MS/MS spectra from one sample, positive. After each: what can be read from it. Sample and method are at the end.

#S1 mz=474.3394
83.0851(0.37) "C6H11+", 87.0435(0.19) "C4H7O2+", 89.0591(1.00), 121.0639(0.26) "C8H9O+", 125.1316(0.58) "C9H17+", 133.0639(0.28) "C9H9O+", 133.0850(0.76), 147.0794(0.33) "C10H11O+", 161.0950(0.26) "C11H13O+", 175.1105(0.17) "C12H15O+", 245.1884(0.24) "C17H25O+", 289.2141(0.23), 315.1782(0.65) "C16H27O6+", 439.3024(0.52) "C25H43O6+"
Result: C25H48NO7+; most likely C25H44O7 as [M+NH4]+. No structure assigned. RT = 557 s

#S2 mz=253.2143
81.0695(0.08) "C6H9+", 83.0851(0.11) "C6H11+", 95.0849(0.11) "C7H11+", 107.0847(0.09) "C8H11+", 109.1004(0.10) "C8H13+", 113.0589(0.15) "C6H9O2+", 127.0745(0.22) "C7H11O2+", 135.1159(0.18) "C10H15+", 141.0900(1.00) "C8H13O2+", 169.1212(0.10) "C10H17O2+", 191.1782(0.07) "C14H23+", 197.1522(0.36) "C12H21O2+", 209.1886(0.10) "C14H25O+", 253.2148(0.36) "precursor"
Result: The ion is C16H29O2+. RT = 568 s

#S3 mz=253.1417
79.0539(0.14) "C6H7+", 81.0695(0.63) "C6H9+", 95.0849(0.11) "C7H11+", 98.9835(0.17), 107.0848(0.08) "C8H11+", 109.1005(0.10) "C8H13+", 119.0847(0.07) "C9H11+", 121.1003(0.09) "C9H13+", 133.1001(0.07) "C10H13+", 137.0952(0.07) "C9H13O+", 197.1158(0.21) "C11H17O3+", 225.1467(0.11) "C13H21O3+", 235.1674(0.10), 253.1417(1.00) "precursor"
Result: The ion is C14H21O4+. RT = 560 s

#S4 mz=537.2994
195.0977(0.02), 239.0874(0.02), 259.1650(0.03) "C15H24NaO2+", 303.1901(0.11) "C17H28NaO3+", 309.1285(0.05) "C14H22NaO6+", 321.2005(0.09) "C17H30NaO4+", 385.2686(0.03) "C23H38NaO3+", 393.1854(0.07) "C19H30NaO7+", 411.1953(0.02), 429.2579(0.17) "C24H38NaO5+", 447.2680(0.04) "C24H40NaO6+", 501.2777(0.02), 519.2891(0.64) "C27H44NaO8+", 537.2990(1.00) "precursor"
Result: C27H46NaO9+; most likely C27H46O9 as [M+Na]+. No structure assigned. RT = 565 s

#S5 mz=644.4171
103.0747(0.12) "C5H11O2+", 115.0746(0.04), 117.0902(0.12) "C6H13O2+", 131.0694(1.00) "C6H11O3+", 175.1317(0.05) "C9H19O3+", 189.1109(0.07) "C9H17O4+", 247.1523(0.03)
Result: C30H62NO13+; most likely C30H58O13 as [M+NH4]+. No structure assigned. RT = 558 s

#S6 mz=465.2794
167.1032(0.02) "C8H16NaO2+", 195.0980(0.02) "C9H16NaO3+", 237.1081(0.02) "C11H18NaO4+", 259.1653(0.02), 303.1909(0.09) "C17H28NaO3+", 321.1646(0.08) "C16H26NaO5+", 321.2015(0.16) "C17H30NaO4+", 339.1756(0.03) "C16H28NaO6+", 359.2532(0.03) "C21H36NaO3+", 361.1960(0.02) "C19H30NaO5+", 377.2644(0.01), 429.2550(0.01), 447.2685(0.39) "C24H40NaO6+", 465.2791(1.00) "precursor"
Result: C24H42NaO7+; most likely C24H42O7 as [M+Na]+. No structure assigned. RT = 562 s

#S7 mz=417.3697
81.0695(0.70) "C6H9+", 85.0643(0.75) "C5H9O+", 85.1007(0.44) "C6H13+", 95.0848(0.76) "C7H11+", 107.0848(0.60) "C8H11+", 109.0640(0.44) "C7H9O+", 109.1004(0.86) "C8H13+", 111.0797(0.65) "C7H11O+", 121.1005(0.51) "C9H13+", 123.0797(0.51) "C8H11O+", 125.0952(0.56) "C8H13O+", 133.1002(0.47) "C10H13+", 147.1158(0.45) "C11H15+", 417.3695(1.00) "precursor"
Result: The ion is C28H49O2+. RT = 554 s

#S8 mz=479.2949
81.0694(0.02) "C6H9+", 95.0849(0.02) "C7H11+", 107.0848(0.02) "C8H11+", 109.1004(0.02) "C8H13+", 111.0408(0.04) "C4H8NaO2+", 125.0951(0.03) "C8H13O+", 127.0356(0.04) "C4H8NaO3+", 171.0616(0.04) "C6H12NaO4+", 199.0927(0.06) "C8H16NaO4+", 215.0874(0.03) "C8H16NaO5+", 377.1909(0.17) "C19H30NaO6+", 407.2691(0.03), 461.2749(0.11), 479.2945(1.00) "precursor"
Result: C25H44NaO7+; most likely C25H44O7 as [M+Na]+. No structure assigned. This ion alone may not settle the call. RT = 556 s

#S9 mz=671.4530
85.0643(0.02), 103.0747(0.16) "C5H11O2+", 115.0746(0.04) "C6H11O2+", 117.0902(0.17) "C6H13O2+", 131.0694(1.00) "C6H11O3+", 175.1317(0.05) "C9H19O3+", 189.1108(0.04), 599.3344(0.04)
Result: The ion is C33H67O13+. This ion alone may not settle the call. RT = 561 s

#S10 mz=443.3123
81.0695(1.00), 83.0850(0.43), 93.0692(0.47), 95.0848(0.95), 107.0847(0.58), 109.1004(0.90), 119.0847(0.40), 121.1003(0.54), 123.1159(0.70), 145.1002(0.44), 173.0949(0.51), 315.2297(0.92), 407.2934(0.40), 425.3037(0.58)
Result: Not annotated. RT = 550 s

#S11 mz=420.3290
83.0850(0.16) "C6H11+", 89.0591(0.41), 93.0692(0.12) "C7H9+", 95.0848(0.24) "C7H11+", 107.0847(0.27) "C8H11+", 109.1004(0.17) "C8H13+", 121.1003(0.23) "C9H13+", 133.0849(0.22), 135.1158(1.00) "C10H15+", 149.1314(0.11) "C11H17+", 151.0954(0.31) "C6H15O4+", 153.1262(0.13) "C10H17O+", 191.1780(0.34) "C14H23+", 195.1212(0.61) "C8H19O5+"
Result: C22H46NO6+; most likely C22H42O6 as [M+NH4]+. No structure assigned. RT = 569 s

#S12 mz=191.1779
79.0538(0.04), 83.0850(0.17) "C6H11+", 91.0536(0.08) "C7H7+", 93.0692(0.15) "C7H9+", 95.0848(0.04) "C7H11+", 105.0691(0.07) "C8H9+", 107.0847(0.36) "C8H11+", 109.1003(0.05) "C8H13+", 119.0847(0.19) "C9H11+", 121.1002(0.32) "C9H13+", 133.1002(0.05) "C10H13+", 135.1158(1.00) "C10H15+", 149.1314(0.12) "C11H17+", 191.1780(0.26) "precursor"
Result: The ion is C14H23+. May be an in-source fragment. Possibly an in-source product of S11. RT = 566 s

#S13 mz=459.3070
81.0695(0.33) "C6H9+", 93.0693(0.38) "C7H9+", 99.0798(0.28) "C6H11O+", 107.0848(0.33) "C8H11+", 109.1005(0.27) "C8H13+", 121.1004(0.29) "C9H13+", 145.1003(0.49) "C11H13+", 163.1471(0.30) "C12H19+", 225.1260(0.81) "C16H17O+", 243.1364(0.43) "C16H19O2+", 395.2950(0.32), 413.3026(0.49) "C27H41O3+", 423.2860(1.00) "C28H39O3+", 441.2961(0.56) "C28H41O4+"
Result: The ion is C28H43O5+. RT = 551 s

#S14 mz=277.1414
83.0851(0.04) "C6H11+", 95.0849(0.02), 111.1161(0.50) "C8H15+", 123.1160(0.02), 129.1264(0.21) "C8H17O+", 149.0224(1.00) "C8H5O3+", 167.0327(0.03), 219.1116(0.10), 259.1678(0.02)
Result: The ion is C16H21O4+. RT = 551 s.
Ranked candidates for C16H22O5 [M+H-H2O]+: 0.18 Mono(2-ethyl-5-hydroxyhexyl)phthalate, CCC(CCC(C)O)COC(=O)c1ccccc1C(=O)O | 0.82 other

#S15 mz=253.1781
95.0485(0.13) "C6H7O+", 98.9835(0.03), 109.1004(0.02), 113.0589(0.05) "C6H9O2+", 137.0952(0.02), 179.1054(0.07) "C11H15O2+", 197.1158(1.00) "C11H17O3+", 235.1678(0.02), 253.1781(0.40) "precursor"
Result: C15H25O3+; most likely C15H24O3 as [M+H]+. No structure assigned. RT = 555 s

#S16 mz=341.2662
81.0695(0.04) "C6H9+", 83.0851(0.05) "C6H11+", 89.0592(1.00), 93.0693(0.06) "C7H9+", 95.0849(0.07) "C7H11+", 105.0692(0.03), 107.0848(0.12) "C8H11+", 109.1005(0.06) "C8H13+", 119.0848(0.03), 121.1004(0.08) "C9H13+", 133.0851(0.61), 135.1159(0.19) "C10H15+", 191.1782(0.07) "C14H23+", 209.1886(0.11) "C14H25O+"
Result: C20H37O4+; most likely C20H36O4 as [M+H]+. No structure assigned. RT = 570 s

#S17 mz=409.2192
81.0695(0.02), 83.0851(0.05) "C6H11+", 95.0849(0.02), 97.0642(0.07) "C6H9O+", 109.1004(0.03), 111.1161(0.90) "C8H15+", 115.0746(0.64) "C6H11O2+", 129.1265(0.81) "C8H17O+", 149.0224(1.00) "C8H5O3+", 167.0328(0.14) "C8H7O4+"
Result: C22H33O7+; most likely C22H32O7 as [M+H]+. No structure assigned. RT = 553 s

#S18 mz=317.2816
83.0850(0.55) "C6H11+", 95.0849(0.65) "C7H11+", 107.0847(0.63) "C8H11+", 109.1004(0.80) "C8H13+", 119.0847(0.56) "C9H11+", 121.1003(0.64) "C9H13+", 133.1001(0.64) "C10H13+", 159.1157(0.79) "C12H15+", 175.1469(0.65) "C13H19+", 201.1623(0.57) "C15H21+", 215.1781(0.52) "C16H23+", 233.1884(0.90) "C16H25O+", 299.1986(0.70), 317.2821(1.00) "precursor"
Result: The ion is C22H37O+. RT = 554 s

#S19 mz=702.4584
103.0747(0.11) "C5H11O2+", 115.0746(0.03), 117.0902(0.14) "C6H13O2+", 131.0694(1.00) "C6H11O3+", 175.1317(0.06) "C9H19O3+", 189.1109(0.05) "C9H17O4+", 247.1518(0.02)
Result: C33H68NO14+; most likely C33H64O14 as [M+NH4]+. No structure assigned. Likely class: Carboxylic acids and derivatives. RT = 557 s

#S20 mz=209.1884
83.0850(0.15) "C6H11+", 85.1007(0.12) "C6H13+", 95.0848(0.32) "C7H11+", 97.0641(0.08) "C6H9O+", 107.0848(0.17) "C8H11+", 109.1004(0.18) "C8H13+", 111.0796(0.09) "C7H11O+", 121.1003(0.11) "C9H13+", 125.0952(0.35) "C8H13O+", 135.1158(0.30) "C10H15+", 153.1263(0.63) "C10H17O+", 167.1419(0.10) "C11H19O+", 191.1781(0.08) "C14H23+", 209.1885(1.00) "precursor"
Result: The ion is C14H25O+. RT = 567 s.
Ranked candidates for C14H26O2 [M+H-H2O]+: 0.30 2,4,7,9-Tetramethyl-5-decyne-4,7-diol, CC(C)CC(C)(O)C#CC(C)(O)CC(C)C | 0.70 other

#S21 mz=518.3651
83.0851(0.30) "C6H11+", 87.0435(0.20) "C4H7O2+", 89.0591(1.00), 121.0639(0.19) "C8H9O+", 125.1316(0.37) "C9H17+", 133.0639(0.22) "C9H9O+", 133.0850(0.66), 147.0794(0.30) "C10H11O+", 161.0950(0.20) "C11H13O+", 177.1111(0.18), 245.1884(0.29) "C17H25O+", 289.2143(0.35), 359.2041(0.37) "C18H31O7+", 483.3282(0.42) "C27H47O7+"
Result: C27H52NO8+; most likely C27H48O8 as [M+NH4]+. No structure assigned. RT = 556 s

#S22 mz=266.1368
112.9991(0.03), 178.0488(0.02), 196.0591(0.60) "C9H10NO4+", 224.0903(1.00) "C11H14NO4+", 266.1368(0.23) "precursor"
Result: The ion is C14H20NO4+. RT = 569 s

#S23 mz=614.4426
87.0435(0.04), 87.0798(0.02), 97.0642(0.23) "C6H9O+", 99.0799(0.05) "C6H11O+", 101.0956(0.04), 115.0746(1.00) "C6H11O2+", 117.0902(0.28) "C6H13O2+", 131.0694(0.07) "C6H11O3+", 157.1211(0.02), 173.1165(0.04) "C9H17O3+", 175.1317(0.11) "C9H19O3+", 233.1729(0.04) "C12H25O4+", 516.3647(0.03)
Result: C30H64NO11+; most likely C30H60O11 as [M+NH4]+. No structure assigned. Likely class: Organooxygen compounds. RT = 550 s.
Ranked candidates for C30H60O11 [M+NH4]+: 0.14 CC(O)COC(C)COC(C)COC(C)COC(C)COC(C)COC(C)COC(C)COC(C)COCC1CO1 (in silico) | 0.03 CC(CO)OCC(C)OCC(C)OCC(C)OCC(C)OCC(C)OCC(C)OCC(C)OCC(C)OCC1CO1 (in silico) | 0.83 other

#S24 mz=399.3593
83.0851(0.37) "C6H11+", 85.0643(0.16) "C5H9O+", 85.1007(0.30) "C6H13+", 95.0849(0.24) "C7H11+", 107.0848(0.19) "C8H11+", 109.1004(0.33) "C8H13+", 111.0797(0.27) "C7H11O+", 121.1003(0.19) "C9H13+", 135.1159(0.17) "C10H15+", 287.2354(0.28) "C20H31O+", 301.2507(0.41) "C21H33O+", 343.2972(0.75) "C24H39O+", 357.3128(0.19) "C25H41O+", 399.3596(1.00) "precursor"
Result: The ion is C28H47O+. Likely class: Steroids and steroid derivatives. RT = 553 s

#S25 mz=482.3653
81.0695(0.18) "C6H9+", 83.0851(0.06) "C6H11+", 85.0644(0.07) "C5H9O+", 97.0642(0.08) "C6H9O+", 99.0798(0.40) "C6H11O+", 101.0591(0.08) "C5H9O2+", 101.0955(0.13) "C6H13O+", 115.0747(0.34) "C6H11O2+", 117.0902(0.24) "C6H13O2+", 157.1214(1.00) "C9H17O2+", 175.1320(0.12) "C9H19O3+", 215.1625(0.08) "C12H23O3+", 233.1731(0.06) "C12H25O4+", 465.3387(0.06) "C24H49O8+"
Result: C24H52NO8+; most likely C24H48O8 as [M+NH4]+. No structure assigned. RT = 570 s

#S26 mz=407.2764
81.0695(0.38) "C6H9+", 93.0693(0.27) "C7H9+", 95.0485(0.55) "C6H7O+", 95.0849(0.29) "C7H11+", 107.0848(0.24) "C8H11+", 109.1004(1.00) "C8H13+", 121.1003(0.30) "C9H13+", 123.1159(0.40) "C9H15+", 127.1108(0.33) "C8H15O+", 135.1158(0.28) "C10H15+", 151.1107(0.36) "C10H15O+", 159.1158(0.27) "C12H15+", 193.1573(0.25) "C13H21O+", 205.1209(0.24) "C13H17O2+"
Result: The ion is C24H39O5+. RT = 563 s

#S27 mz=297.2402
81.0695(0.11) "C6H9+", 83.0851(0.23) "C6H11+", 93.0693(0.21) "C7H9+", 95.0849(0.25) "C7H11+", 107.0848(0.45) "C8H11+", 109.1004(0.27) "C8H13+", 111.0797(0.12) "C7H11O+", 119.0847(0.11) "C9H11+", 121.1003(0.32) "C9H13+", 135.1159(1.00) "C10H15+", 149.1315(0.15) "C11H17+", 153.1264(0.16) "C10H17O+", 191.1781(0.33) "C14H23+", 209.1885(0.34) "C14H25O+"
Result: The ion is C18H33O3+. RT = 563 s

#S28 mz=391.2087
81.0695(0.08) "C6H9+", 83.0852(0.06) "C6H11+", 95.0849(0.08) "C7H11+", 97.0642(0.10) "C6H9O+", 105.0691(0.05) "C8H9+", 107.0849(0.08) "C8H11+", 109.1005(0.10) "C8H13+", 111.1161(0.46) "C8H15+", 115.0746(0.85) "C6H11O2+", 119.0847(0.06) "C9H11+", 121.1004(0.06) "C9H13+", 129.1265(0.29) "C8H17O+", 149.0224(1.00) "C8H5O3+", 167.0327(0.11) "C8H7O4+"
Result: The ion is C22H31O6+. RT = 552 s

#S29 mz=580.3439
95.0849(0.09) "C7H11+", 135.0795(0.26) "C9H11O+", 150.0903(0.11) "C9H12NO+", 161.0950(0.16) "C11H13O+", 168.1008(0.23) "C9H14NO2+", 189.0898(0.10) "C12H13O2+", 196.0955(0.44) "C10H14NO3+", 206.1162(0.15) "C12H16NO2+", 217.1573(0.08) "C15H21O+", 234.1109(0.10) "C13H16NO3+", 252.1214(0.58) "C13H18NO4+", 257.1882(0.15) "C18H25O+", 275.1988(0.25) "C18H27O2+", 544.3232(1.00) "C31H46NO7+"
Result: The ion is C31H50NO9+. RT = 564 s

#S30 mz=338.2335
81.0695(0.14) "C6H9+", 83.0851(0.07) "C6H11+", 85.1007(0.02), 95.0849(0.17) "C7H11+", 97.1006(0.05) "C7H13+", 105.9950(0.10) "C2H4NO2S+", 109.1005(0.13) "C8H13+", 123.1159(0.05) "C9H15+", 124.0055(0.71) "C2H6NO3S+", 137.1314(0.02), 238.2516(0.14) "C16H32N+", 250.1760(0.07), 320.2235(1.00) "C16H34NO3S+", 338.2330(0.31) "precursor"
Result: C16H36NO4S+; most likely C16H35NO4S as [M+H]+. No structure assigned. Likely class: Organic sulfonic acids and derivatives. RT = 551 s.
Ranked candidates for C16H35NO4S [M+H]+: 0.14 CCCCCCCCCCCCCC(O)C(N)CS(=O)(=O)O (in silico) | 0.04 CCCCCCCCCCCCC(O)CC(N)CS(=O)(=O)O (in silico) | 0.82 other

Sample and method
Source given for the study: environmental samples
MS platform: Q Exactive
Preparation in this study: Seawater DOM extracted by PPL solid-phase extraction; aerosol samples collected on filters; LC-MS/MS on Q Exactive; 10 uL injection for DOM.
Bloom: 2
Setting: BEAST 2018 mesocosm experiment
Material: sea spray aerosol
Time: time point B
Title: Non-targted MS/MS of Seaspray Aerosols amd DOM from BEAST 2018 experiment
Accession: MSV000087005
